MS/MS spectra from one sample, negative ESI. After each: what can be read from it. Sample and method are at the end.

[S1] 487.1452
59.0137 | 470 <C2H3O2->; 75.0087 | 490 <C2H3O3->; 119.0502 | 9999 <C8H7O->; 161.0453 | 490 <C6H9O5->; 163.0400 | 9750 <C9H7O3->; 325.0926 | 940 <C15H17O8- (loss of C6H10O5)>; 487.1457 | 3459 <C21H27O13- (precursor)>
Likely formula C21H28O13 ([M-H]-, ion C21H27O13-). CE 27.5.

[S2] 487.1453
59.0138 | 770 <C2H3O2->; 71.0138 | 880 <C3H3O2->; 75.0087 | 2209; 81.0344 | 1000; 119.0502 | 9999 <C8H7O->; 125.0242 | 860 <C6H5O3->; 143.0349 | 1220 <C6H7O4->; 161.0455 | 4150 <C6H9O5->; 163.0400 | 9809 <C9H7O3->; 487.1457 | 7489 <C21H27O13- (precursor)>
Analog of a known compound (COc1cc(O)cc(C)c1C(=O)OC1C(CO)OC(OC2C(O)C(O)C(O)C(O)C2O)C(O)C1O); mass difference -18.0106, -H2O. Ion formula C21H27O13-. The formula is firmer than the structure. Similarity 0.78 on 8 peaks. CE 27.5.

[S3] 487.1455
75.0087 | 1970 <C2H3O3->; 81.0345 | 1030 <C5H5O->; 119.0502 | 9999 <C8H7O->; 125.0245 | 920 <C6H5O3->; 143.0349 | 1000 <C6H7O4->; 145.0292 | 890 <C9H5O2->; 161.0454 | 2619 <C6H9O5->; 163.0400 | 9091 <C9H7O3->; 325.0918 | 800; 487.1456 | 8979 <C21H27O13- (precursor)>
Likely formula C21H28O13 ([M-H]-, ion C21H27O13-). CE 27.5.

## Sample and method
Study organism: Robinia pseudoacacia
MS platform: Q Exactive
Project: Reference metabolome of Robinia pseudoacacia, several tissues, redundant spectra removed
